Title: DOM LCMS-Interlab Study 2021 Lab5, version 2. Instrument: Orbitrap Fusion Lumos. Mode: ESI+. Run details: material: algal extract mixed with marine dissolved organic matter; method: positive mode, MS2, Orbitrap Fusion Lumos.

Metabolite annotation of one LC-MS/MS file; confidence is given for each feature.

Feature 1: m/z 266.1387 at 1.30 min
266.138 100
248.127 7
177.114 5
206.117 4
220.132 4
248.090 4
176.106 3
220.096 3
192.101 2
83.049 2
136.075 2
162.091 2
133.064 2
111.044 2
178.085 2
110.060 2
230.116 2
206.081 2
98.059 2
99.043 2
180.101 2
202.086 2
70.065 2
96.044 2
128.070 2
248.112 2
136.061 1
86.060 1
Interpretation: Composition C14H20NO4+; not identified further.
Fragment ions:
  70.065 C4H8N+
  83.049 C5H7O+
  86.060 C4H8NO+
  96.044 C5H6NO+
  98.059 C5H8NO+
  99.043 C5H7O2+
  110.060 C6H8NO+
  111.044 C6H7O2+
  128.070 C6H10NO2+
  133.064 C9H9O+
  136.075 C8H10NO+
  162.091 C10H12NO+
  176.106 C11H14NO+ loss of C3H6O3
  178.085 C10H12NO2+ loss of C4H8O2
  180.101 C10H14NO2+ loss of C4H6O2
  192.101 C11H14NO2+ loss of C3H6O2
  202.086 C12H12NO2+ loss of C2H8O2
  206.081 C11H12NO3+ loss of C3H8O
  206.117 C12H16NO2+ loss of C2H4O2
  220.096 C12H14NO3+ loss of C2H6O
  220.132 C13H18NO2+ loss of CH2O2
  230.116 C14H16NO2+ loss of 2 H2O
  248.127 C14H18NO3+ loss of H2O
  266.138 C14H20NO4+ precursor

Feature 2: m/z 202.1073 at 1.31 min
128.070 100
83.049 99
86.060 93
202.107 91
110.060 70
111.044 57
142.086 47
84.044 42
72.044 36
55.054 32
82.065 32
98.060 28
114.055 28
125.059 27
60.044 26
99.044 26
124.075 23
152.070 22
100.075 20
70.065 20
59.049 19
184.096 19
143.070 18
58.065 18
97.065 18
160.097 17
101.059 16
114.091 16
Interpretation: Composition C9H16NO4+; not identified further.
Fragment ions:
  55.054 C4H7+
  58.065 C3H8N+
  59.049 C3H7O+
  60.044 C2H6NO+
  70.065 C4H8N+
  72.044 C3H6NO+
  82.065 C5H8N+
  83.049 C5H7O+
  84.044 C4H6NO+
  86.060 C4H8NO+
  97.065 C6H9O+
  98.060 C5H8NO+
  99.044 C5H7O2+
  100.075 C5H10NO+
  101.059 C5H9O2+
  110.060 C6H8NO+ loss of C3H8O3
  111.044 C6H7O2+ loss of C3H9NO2
  114.055 C5H8NO2+ loss of C4H8O2
  114.091 C6H12NO+ loss of C3H4O3
  124.075 C7H10NO+ loss of C2H6O3
  125.059 C7H9O2+ loss of C2H7NO2
  128.070 C6H10NO2+ loss of C3H6O2
  142.086 C7H12NO2+ loss of C2H4O2
  143.070 C7H11O3+ loss of C2H5NO
  152.070 C8H10NO2+ loss of CH6O2
  160.097 C7H14NO3+ loss of C2H2O
  184.096 C9H14NO3+ loss of H2O
  202.107 C9H16NO4+ precursor

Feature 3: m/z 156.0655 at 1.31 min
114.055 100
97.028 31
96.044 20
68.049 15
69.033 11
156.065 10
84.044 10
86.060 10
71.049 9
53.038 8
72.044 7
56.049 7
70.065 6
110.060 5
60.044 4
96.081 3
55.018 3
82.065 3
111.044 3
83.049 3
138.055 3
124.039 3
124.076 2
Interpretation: Composition C7H10NO3+; not identified further.
Fragment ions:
  53.038 C4H5+
  56.049 C3H6N+
  60.044 C2H6NO+ loss of C5H4O2
  68.049 C4H6N+ loss of C3H4O3
  69.033 C4H5O+ loss of C3H5NO2
  70.065 C4H8N+ loss of C3H2O3
  71.049 C4H7O+ loss of C3H3NO2
  72.044 C3H6NO+ loss of C4H4O2
  84.044 C4H6NO+ loss of C3H4O2
  86.060 C4H8NO+ loss of C3H2O2
  96.044 C5H6NO+ loss of C2H4O2
  97.028 C5H5O2+ loss of C2H5NO
  110.060 C6H8NO+ loss of CH2O2
  114.055 C5H8NO2+ loss of C2H2O
  156.065 C7H10NO3+ precursor

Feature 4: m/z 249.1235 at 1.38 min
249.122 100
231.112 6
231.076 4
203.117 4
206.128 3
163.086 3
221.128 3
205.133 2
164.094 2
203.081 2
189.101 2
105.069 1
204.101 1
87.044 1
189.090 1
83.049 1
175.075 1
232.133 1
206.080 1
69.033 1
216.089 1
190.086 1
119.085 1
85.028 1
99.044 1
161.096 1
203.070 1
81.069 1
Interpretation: Composition C13H17N2O3+; not identified further.
Fragment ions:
  69.033 C4H5O+
  81.069 C6H9+
  83.049 C5H7O+
  85.028 C4H5O2+
  87.044 C4H7O2+
  99.044 C5H7O2+
  105.069 C8H9+
  119.085 C9H11+
  161.096 C11H13O+ loss of C2H4N2O2
  163.086 C9H11N2O+ loss of C4H6O2
  164.094 C9H12N2O+•
  175.075 C11H11O2+ loss of C2H6N2O
  189.090 C12H13O2+ loss of CH4N2O
  189.101 C11H13N2O+ loss of C2H4O2
  190.086 C11H12NO2+ loss of C2H5NO
  203.070 C12H11O3+ loss of CH6N2
  203.081 C11H11N2O2+ loss of C2H6O
  203.117 C12H15N2O+ loss of CH2O2
  204.101 C12H14NO2+ loss of CH3NO
  205.133 C12H17N2O+ loss of CO2
  206.080 C11H12NO3+ loss of C2H5N
  216.089 C12H12N2O2+•
  221.128 C12H17N2O2+ loss of CO
  231.112 C13H15N2O2+ loss of H2O
  249.122 C13H17N2O3+ precursor
Ranked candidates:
  CC1=C(N2CC2)C(=O)C(CCO)=C(N2CC2)C1=O as [M+H]+: 0.15
  Cc1c(CO)c2c(n1C)C(=O)C=C(N(C)C)C2=O as [M+H]+: 0.08
  Jenamidine C, CCC=C(CO)C1=CC(=O)N2CCCC(=O)C2(O)N1 as [M+H-H2O]+: 0.03
  other: 0.74

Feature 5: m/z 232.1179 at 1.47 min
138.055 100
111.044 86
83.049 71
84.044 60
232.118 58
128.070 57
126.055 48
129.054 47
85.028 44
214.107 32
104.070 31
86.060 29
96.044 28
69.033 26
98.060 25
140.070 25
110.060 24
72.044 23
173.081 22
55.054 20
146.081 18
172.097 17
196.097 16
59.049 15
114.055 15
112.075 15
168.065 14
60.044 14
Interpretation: Composition C10H18NO5+; not identified further.
Fragment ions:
  55.054 C4H7+
  59.049 C3H7O+
  60.044 C2H6NO+
  69.033 C4H5O+
  72.044 C3H6NO+
  83.049 C5H7O+
  84.044 C4H6NO+
  85.028 C4H5O2+
  86.060 C4H8NO+
  96.044 C5H6NO+
  98.060 C5H8NO+
  104.070 C4H10NO2+
  110.060 C6H8NO+
  111.044 C6H7O2+
  112.075 C6H10NO+
  114.055 C5H8NO2+
  126.055 C6H8NO2+
  128.070 C6H10NO2+
  129.054 C6H9O3+
  138.055 C7H8NO2+ loss of C3H10O3
  140.070 C7H10NO2+ loss of C3H8O3
  146.081 C6H12NO3+ loss of C4H6O2
  168.065 C8H10NO3+ loss of C2H8O2
  172.097 C8H14NO3+ loss of C2H4O2
  173.081 C8H13O4+ loss of C2H5NO
  196.097 C10H14NO3+ loss of 2 H2O
  214.107 C10H16NO4+ loss of H2O
  232.118 C10H18NO5+ precursor

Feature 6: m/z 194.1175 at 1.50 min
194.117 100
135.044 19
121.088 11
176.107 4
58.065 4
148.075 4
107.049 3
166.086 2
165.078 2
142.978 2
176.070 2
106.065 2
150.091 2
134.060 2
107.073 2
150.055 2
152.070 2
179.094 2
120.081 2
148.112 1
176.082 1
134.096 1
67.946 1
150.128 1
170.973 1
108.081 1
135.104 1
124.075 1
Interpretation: Composition C11H16NO2+; not identified further.
Fragment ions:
  58.065 C3H8N+
  106.065 C7H8N+ loss of C4H8O2
  107.049 C7H7O+ loss of C4H9NO
  108.081 C7H10N+ loss of C4H6O2
  120.081 C8H10N+ loss of C3H6O2
  121.088 C8H11N+•
  124.075 C7H10NO+ loss of C4H6O
  134.060 C8H8NO+ loss of C3H8O
  134.096 C9H12N+ loss of C2H4O2
  135.044 C8H7O2+ loss of C3H9N
  148.075 C9H10NO+ loss of C2H6O
  148.112 C10H14N+ loss of CH2O2
  150.055 C8H8NO2+ loss of C3H8
  150.091 C9H12NO+ loss of C2H4O
  150.128 C10H16N+ loss of CO2
  152.070 C8H10NO2+ loss of C3H6
  165.078 C9H11NO2+•
  166.086 C9H12NO2+ loss of C2H4
  176.107 C11H14NO+ loss of H2O
  194.117 C11H16NO2+ precursor

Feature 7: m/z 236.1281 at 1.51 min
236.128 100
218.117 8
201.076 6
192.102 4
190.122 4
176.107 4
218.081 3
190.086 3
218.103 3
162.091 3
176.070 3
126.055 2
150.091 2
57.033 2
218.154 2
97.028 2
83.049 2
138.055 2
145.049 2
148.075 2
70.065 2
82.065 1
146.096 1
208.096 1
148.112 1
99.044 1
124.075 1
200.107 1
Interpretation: Composition C13H18NO3+; not identified further.
Fragment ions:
  57.033 C3H5O+
  70.065 C4H8N+
  82.065 C5H8N+
  83.049 C5H7O+
  97.028 C5H5O2+
  99.044 C5H7O2+
  124.075 C7H10NO+
  126.055 C6H8NO2+
  138.055 C7H8NO2+ loss of C6H10O
  146.096 C10H12N+ loss of C3H6O3
  148.075 C9H10NO+ loss of C4H8O2
  148.112 C10H14N+ loss of C3H4O3
  150.091 C9H12NO+ loss of C4H6O2
  162.091 C10H12NO+ loss of C3H6O2
  176.070 C10H10NO2+ loss of C3H8O
  176.107 C11H14NO+ loss of C2H4O2
  190.086 C11H12NO2+ loss of C2H6O
  190.122 C12H16NO+ loss of CH2O2
  192.102 C11H14NO2+ loss of C2H4O
  200.107 C13H14NO+ loss of 2 H2O
  208.096 C11H14NO3+ loss of C2H4
  218.117 C13H16NO2+ loss of H2O
  236.128 C13H18NO3+ precursor

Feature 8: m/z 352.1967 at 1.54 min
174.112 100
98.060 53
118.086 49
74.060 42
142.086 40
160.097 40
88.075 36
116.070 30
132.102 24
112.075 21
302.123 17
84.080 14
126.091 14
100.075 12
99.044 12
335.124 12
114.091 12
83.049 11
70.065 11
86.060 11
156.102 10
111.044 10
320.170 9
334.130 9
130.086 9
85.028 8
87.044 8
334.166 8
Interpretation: C15H30NO8+; most likely C15H29NO8 as [M+H]+. No structure assigned. Likely class: Organooxygen compounds.
Fragment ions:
  70.065 C4H8N+
  74.060 C3H8NO+
  83.049 C5H7O+
  84.080 C5H10N+
  85.028 C4H5O2+
  86.060 C4H8NO+
  87.044 C4H7O2+
  88.075 C4H10NO+
  98.060 C5H8NO+
  99.044 C5H7O2+
  100.075 C5H10NO+
  111.044 C6H7O2+
  112.075 C6H10NO+
  114.091 C6H12NO+
  116.070 C5H10NO2+
  118.086 C5H12NO2+
  126.091 C7H12NO+
  130.086 C6H12NO2+
  132.102 C6H14NO2+
  142.086 C7H12NO2+
  156.102 C8H14NO2+
  160.097 C7H14NO3+
  174.112 C8H16NO3+
  320.170 C14H26NO7+ loss of CH4O

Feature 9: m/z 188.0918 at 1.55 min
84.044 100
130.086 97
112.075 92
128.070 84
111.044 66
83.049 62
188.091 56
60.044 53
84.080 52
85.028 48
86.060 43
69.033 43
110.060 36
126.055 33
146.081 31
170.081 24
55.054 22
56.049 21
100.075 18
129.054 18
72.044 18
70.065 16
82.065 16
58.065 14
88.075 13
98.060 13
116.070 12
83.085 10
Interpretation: Composition C8H14NO4+; not identified further.
Fragment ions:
  55.054 C4H7+
  56.049 C3H6N+
  58.065 C3H8N+
  60.044 C2H6NO+
  69.033 C4H5O+
  70.065 C4H8N+
  72.044 C3H6NO+
  82.065 C5H8N+
  83.049 C5H7O+
  83.085 C6H11+
  84.044 C4H6NO+
  84.080 C5H10N+
  85.028 C4H5O2+
  86.060 C4H8NO+
  88.075 C4H10NO+
  98.060 C5H8NO+ loss of C3H6O3
  100.075 C5H10NO+ loss of C3H4O3
  110.060 C6H8NO+ loss of C2H6O3
  111.044 C6H7O2+ loss of C2H7NO2
  112.075 C6H10NO+ loss of C2H4O3
  116.070 C5H10NO2+ loss of C3H4O2
  126.055 C6H8NO2+ loss of C2H6O2
  128.070 C6H10NO2+ loss of C2H4O2
  129.054 C6H9O3+ loss of C2H5NO
  130.086 C6H12NO2+ loss of C2H2O2
  146.081 C6H12NO3+ loss of C2H2O
  170.081 C8H12NO3+ loss of H2O
  188.091 C8H14NO4+ precursor

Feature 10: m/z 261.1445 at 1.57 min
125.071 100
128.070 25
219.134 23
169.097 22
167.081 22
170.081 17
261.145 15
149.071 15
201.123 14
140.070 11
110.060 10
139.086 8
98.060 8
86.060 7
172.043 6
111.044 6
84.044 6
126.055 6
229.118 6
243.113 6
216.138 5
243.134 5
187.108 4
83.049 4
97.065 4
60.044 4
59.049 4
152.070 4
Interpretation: C11H21N2O5+; most likely C11H20N2O5 as [M+H]+. No structure assigned.
Fragment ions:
  83.049 C5H7O+
  84.044 C4H6NO+
  86.060 C4H8NO+
  97.065 C6H9O+
  98.060 C5H8NO+
  110.060 C6H8NO+
  111.044 C6H7O2+
  125.071 C6H9N2O+
  126.055 C6H8NO2+
  128.070 C6H10NO2+
  139.086 C7H11N2O+
  140.070 C7H10NO2+
  149.071 C8H9N2O+
  167.081 C8H11N2O2+ loss of C3H10O3
  169.097 C8H13N2O2+ loss of C3H8O3
  170.081 C8H12NO3+ loss of C3H9NO2
  187.108 C8H15N2O3+ loss of C3H6O2
  201.123 C9H17N2O3+ loss of C2H4O2
  219.134 C9H19N2O4+ loss of C2H2O
  229.118 C10H17N2O4+ loss of CH4O
  243.134 C11H19N2O4+ loss of H2O
  261.145 C11H21N2O5+ precursor

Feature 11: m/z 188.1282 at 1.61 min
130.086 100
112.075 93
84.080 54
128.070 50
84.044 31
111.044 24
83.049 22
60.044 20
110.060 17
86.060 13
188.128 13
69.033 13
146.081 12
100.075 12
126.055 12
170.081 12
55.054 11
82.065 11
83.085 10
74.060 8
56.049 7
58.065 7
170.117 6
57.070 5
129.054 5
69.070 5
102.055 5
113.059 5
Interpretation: C9H18NO3+; most likely C9H17NO3 as [M+H]+. No structure assigned.
Fragment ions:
  55.054 C4H7+
  56.049 C3H6N+
  57.070 C4H9+
  58.065 C3H8N+
  60.044 C2H6NO+
  69.033 C4H5O+
  69.070 C5H9+
  74.060 C3H8NO+
  82.065 C5H8N+
  83.049 C5H7O+
  83.085 C6H11+
  84.044 C4H6NO+
  84.080 C5H10N+
  86.060 C4H8NO+
  100.075 C5H10NO+ loss of C4H8O2
  102.055 C4H8NO2+ loss of C5H10O
  110.060 C6H8NO+ loss of C3H10O2
  111.044 C6H7O2+ loss of C3H11NO
  112.075 C6H10NO+ loss of C3H8O2
  113.059 C6H9O2+ loss of C3H9NO
  126.055 C6H8NO2+ loss of C3H10O
  128.070 C6H10NO2+ loss of C3H8O
  129.054 C6H9O3+ loss of C3H9N
  130.086 C6H12NO2+ loss of C3H6O
  146.081 C6H12NO3+ loss of C3H6
  170.117 C9H16NO2+ loss of H2O
  188.128 C9H18NO3+ precursor
Ranked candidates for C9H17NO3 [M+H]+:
  CC(=O)CC(C)NCCCC(=O)O: 0.35
  CC(=O)CC(C)NC(C)(C)C(=O)O: 0.11
  other: 0.54

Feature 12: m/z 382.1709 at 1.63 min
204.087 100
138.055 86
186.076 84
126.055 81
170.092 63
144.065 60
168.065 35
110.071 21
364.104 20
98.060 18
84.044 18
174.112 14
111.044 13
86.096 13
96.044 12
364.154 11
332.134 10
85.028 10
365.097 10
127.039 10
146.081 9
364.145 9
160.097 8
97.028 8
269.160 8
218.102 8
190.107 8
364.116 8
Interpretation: C15H28NO10+; most likely C15H27NO10 as [M+H]+. No structure assigned. Likely class: Organooxygen compounds.
Fragment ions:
  84.044 C4H6NO+
  85.028 C4H5O2+
  86.096 C5H12N+
  96.044 C5H6NO+
  97.028 C5H5O2+
  98.060 C5H8NO+
  111.044 C6H7O2+
  126.055 C6H8NO2+
  127.039 C6H7O3+
  138.055 C7H8NO2+
  144.065 C6H10NO3+
  146.081 C6H12NO3+
  160.097 C7H14NO3+
  168.065 C8H10NO3+
  174.112 C8H16NO3+
  186.076 C8H12NO4+
  190.107 C8H16NO4+
  204.087 C8H14NO5+
  218.102 C9H16NO5+
  332.134 C14H22NO8+ loss of CH6O2
Ranked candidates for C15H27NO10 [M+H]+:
  alpha-Fucp-(1->3)-GlcpNAcOMe, COC1OC(CO)C(O)C(OC2OC(C)C(O)C(O)C2O)C1NC(C)=O: 0.13
  COC1OC(CO)C(OC2OC(C)C(O)C(O)C2O)C(O)C1NC(C)=O: 0.04
  COC1OC(COC2OC(C)C(O)C(O)C2O)C(O)C(O)C1NC(C)=O: 0.03
  other: 0.80

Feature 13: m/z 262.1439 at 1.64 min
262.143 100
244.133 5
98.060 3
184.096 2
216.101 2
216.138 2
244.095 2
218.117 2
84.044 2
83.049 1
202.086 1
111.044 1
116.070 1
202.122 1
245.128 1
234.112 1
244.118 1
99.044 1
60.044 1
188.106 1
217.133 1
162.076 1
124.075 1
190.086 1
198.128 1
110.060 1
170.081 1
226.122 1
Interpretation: Composition C15H20NO3+; not identified further.
Fragment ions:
  60.044 C2H6NO+
  83.049 C5H7O+
  84.044 C4H6NO+
  98.060 C5H8NO+
  99.044 C5H7O2+
  110.060 C6H8NO+
  111.044 C6H7O2+
  116.070 C5H10NO2+
  124.075 C7H10NO+
  170.081 C8H12NO3+ loss of C7H8
  184.096 C9H14NO3+ loss of C6H6
  188.106 C12H14NO+ loss of C3H6O2
  190.086 C11H12NO2+ loss of C4H8O
  198.128 C14H16N+ loss of CH2O2 + H2O
  202.086 C12H12NO2+ loss of C3H8O
  202.122 C13H16NO+ loss of C2H4O2
  216.101 C13H14NO2+ loss of C2H6O
  216.138 C14H18NO+ loss of CH2O2
  218.117 C13H16NO2+ loss of C2H4O
  226.122 C15H16NO+ loss of 2 H2O
  234.112 C13H16NO3+ loss of C2H4
  244.133 C15H18NO2+ loss of H2O
  262.143 C15H20NO3+ precursor

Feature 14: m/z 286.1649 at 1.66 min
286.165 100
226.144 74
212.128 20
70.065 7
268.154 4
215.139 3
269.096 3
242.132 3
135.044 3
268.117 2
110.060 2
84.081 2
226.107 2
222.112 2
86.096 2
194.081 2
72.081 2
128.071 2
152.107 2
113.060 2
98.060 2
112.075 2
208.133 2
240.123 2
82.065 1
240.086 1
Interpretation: Composition C14H24NO5+; not identified further.
Fragment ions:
  70.065 C4H8N+
  212.128 C11H18NO3+ loss of C3H6O2
  226.144 C12H20NO3+ loss of C2H4O2
  268.154 C14H22NO4+ loss of H2O
  286.165 C14H24NO5+ precursor

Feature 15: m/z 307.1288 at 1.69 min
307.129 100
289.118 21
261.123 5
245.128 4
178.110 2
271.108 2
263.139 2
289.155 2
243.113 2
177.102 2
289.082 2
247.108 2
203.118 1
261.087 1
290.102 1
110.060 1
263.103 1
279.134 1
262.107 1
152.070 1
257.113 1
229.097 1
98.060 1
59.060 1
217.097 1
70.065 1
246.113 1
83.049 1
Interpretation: Composition C15H19N2O5+; not identified further.
Fragment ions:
  59.060 C2H7N2+
  70.065 C4H8N+
  83.049 C5H7O+
  98.060 C5H8NO+
  110.060 C6H8NO+
  152.070 C8H10NO2+
  177.102 C10H13N2O+
  178.110 C10H14N2O+•
  203.118 C12H15N2O+
  217.097 C12H13N2O2+ loss of C3H6O3
  229.097 C13H13N2O2+ loss of C2H6O3
  243.113 C14H15N2O2+ loss of CH2O2 + H2O
  245.128 C14H17N2O2+ loss of CH2O3
  246.113 C14H16NO3+ loss of CH3NO2
  247.108 C13H15N2O3+ loss of C2H4O2
  257.113 C11H17N2O5+ loss of C4H2
  261.087 C13H13N2O4+ loss of C2H6O
  261.123 C14H17N2O3+ loss of CH2O2
  262.107 C14H16NO4+ loss of CH3NO
  263.103 C13H15N2O4+ loss of C2H4O
  263.139 C14H19N2O3+ loss of CO2
  271.108 C15H15N2O3+ loss of 2 H2O
  279.134 C14H19N2O4+ loss of CO
  289.118 C15H17N2O4+ loss of H2O
  290.102 C15H16NO5+ loss of NH3
  307.129 C15H19N2O5+ precursor

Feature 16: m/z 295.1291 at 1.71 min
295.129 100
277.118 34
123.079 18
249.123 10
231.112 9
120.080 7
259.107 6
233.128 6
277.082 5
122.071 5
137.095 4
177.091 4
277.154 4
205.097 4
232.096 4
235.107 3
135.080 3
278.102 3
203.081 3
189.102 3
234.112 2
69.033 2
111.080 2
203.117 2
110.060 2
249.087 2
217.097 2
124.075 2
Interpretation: Composition C14H19N2O5+; not identified further.
Fragment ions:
  69.033 C4H5O+
  110.060 C6H8NO+
  111.080 C7H11O+
  120.080 C8H10N+
  124.075 C7H10NO+
  135.080 C9H11O+
  177.091 C11H13O2+
  189.102 C11H13N2O+
  203.081 C11H11N2O2+ loss of C3H8O3
  203.117 C12H15N2O+ loss of C2H4O4
  205.097 C11H13N2O2+ loss of C3H6O3
  217.097 C12H13N2O2+ loss of C2H6O3
  231.112 C13H15N2O2+ loss of CH2O2 + H2O
  232.096 C13H14NO3+ loss of CH5NO2
  233.128 C13H17N2O2+ loss of CH2O3
  234.112 C13H16NO3+ loss of CH3NO2
  235.107 C12H15N2O3+ loss of C2H4O2
  249.087 C12H13N2O4+ loss of C2H6O
  249.123 C13H17N2O3+ loss of CH2O2
  259.107 C14H15N2O3+ loss of 2 H2O
  277.118 C14H17N2O4+ loss of H2O
  278.102 C14H16NO5+ loss of NH3
  295.129 C14H19N2O5+ precursor

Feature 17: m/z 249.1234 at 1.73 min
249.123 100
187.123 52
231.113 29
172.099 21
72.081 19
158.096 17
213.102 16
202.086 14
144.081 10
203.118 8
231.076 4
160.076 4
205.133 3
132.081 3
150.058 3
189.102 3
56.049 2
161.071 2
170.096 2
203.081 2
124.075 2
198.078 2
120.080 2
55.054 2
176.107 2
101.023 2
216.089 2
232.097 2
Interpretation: Composition C13H17N2O3+; not identified further.
Fragment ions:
  56.049 C3H6N+
  72.081 C4H10N+
  124.075 C7H10NO+
  132.081 C9H10N+
  144.081 C10H10N+
  158.096 C11H12N+ loss of C2H5NO3
  160.076 C10H10NO+ loss of C3H7NO2
  161.071 C9H9N2O+ loss of C4H8O2
  170.096 C12H12N+ loss of CH5NO3
  172.099 C11H12N2+•
  187.123 C12H15N2+ loss of CH2O3
  189.102 C11H13N2O+ loss of C2H4O2
  202.086 C12H12NO2+ loss of CH5NO
  203.081 C11H11N2O2+ loss of C2H6O
  203.118 C12H15N2O+ loss of CH2O2
  205.133 C12H17N2O+ loss of CO2
  213.102 C13H13N2O+ loss of 2 H2O
  231.113 C13H15N2O2+ loss of H2O
  249.123 C13H17N2O3+ precursor

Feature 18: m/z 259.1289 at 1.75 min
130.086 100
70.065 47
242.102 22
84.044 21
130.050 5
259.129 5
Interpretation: C11H19N2O5+; most likely C11H18N2O5 as [M+H]+. No structure assigned. Likely class: Carboxylic acids and derivatives.
Fragment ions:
  70.065 C4H8N+
  84.044 C4H6NO+
  130.050 C5H8NO3+
  130.086 C6H12NO2+
  242.102 C11H16NO5+ loss of NH3
  259.129 C11H19N2O5+ precursor
Ranked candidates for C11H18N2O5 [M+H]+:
  COC(=O)C1CCCN1C(=O)CCC(N)C(=O)O (in silico): 0.14
  other: 0.86

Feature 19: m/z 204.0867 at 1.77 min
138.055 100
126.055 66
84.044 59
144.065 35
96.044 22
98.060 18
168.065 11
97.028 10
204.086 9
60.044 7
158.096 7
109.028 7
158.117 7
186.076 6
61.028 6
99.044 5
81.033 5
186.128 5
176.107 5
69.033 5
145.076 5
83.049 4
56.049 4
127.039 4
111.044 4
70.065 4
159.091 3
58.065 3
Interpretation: Composition C8H14NO5+; not identified further. Likely class: Organooxygen compounds. May be an in-source fragment.
Fragment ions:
  60.044 C2H6NO+
  61.028 C2H5O2+
  69.033 C4H5O+
  81.033 C5H5O+
  83.049 C5H7O+
  84.044 C4H6NO+
  96.044 C5H6NO+
  97.028 C5H5O2+
  98.060 C5H8NO+
  99.044 C5H7O2+
  109.028 C6H5O2+ loss of C2H9NO3
  126.055 C6H8NO2+ loss of C2H6O3
  138.055 C7H8NO2+ loss of CH6O3
  144.065 C6H10NO3+ loss of C2H4O2
  168.065 C8H10NO3+ loss of 2 H2O
  186.076 C8H12NO4+ loss of H2O
  204.086 C8H14NO5+ precursor

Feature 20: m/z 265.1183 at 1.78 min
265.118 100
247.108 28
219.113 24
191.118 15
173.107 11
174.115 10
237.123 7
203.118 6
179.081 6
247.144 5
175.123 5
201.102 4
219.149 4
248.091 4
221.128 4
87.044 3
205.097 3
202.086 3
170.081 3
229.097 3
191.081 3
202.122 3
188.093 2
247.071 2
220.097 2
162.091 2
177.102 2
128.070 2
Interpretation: Composition C13H17N2O4+; not identified further.
Fragment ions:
  87.044 C4H7O2+
  128.070 C6H10NO2+
  162.091 C10H12NO+
  170.081 C8H12NO3+ loss of C5H5NO
  173.107 C11H13N2+ loss of C2H4O4
  174.115 C11H14N2+•
  175.123 C11H15N2+ loss of C2H2O4
  177.102 C10H13N2O+ loss of C3H4O3
  179.081 C9H11N2O2+ loss of C4H6O2
  191.081 C10H11N2O2+ loss of C3H6O2
  191.118 C11H15N2O+ loss of C2H2O3
  201.102 C12H13N2O+ loss of CH2O2 + H2O
  202.086 C12H12NO2+ loss of CH5NO2
  203.118 C12H15N2O+ loss of CH2O3
  205.097 C11H13N2O2+ loss of C2H4O2
  219.113 C12H15N2O2+ loss of CH2O2
  220.097 C12H14NO3+ loss of CH3NO
  221.128 C12H17N2O2+ loss of CO2
  229.097 C13H13N2O2+ loss of 2 H2O
  237.123 C12H17N2O3+ loss of CO
  247.108 C13H15N2O3+ loss of H2O
  248.091 C13H14NO4+ loss of NH3
  265.118 C13H17N2O4+ precursor
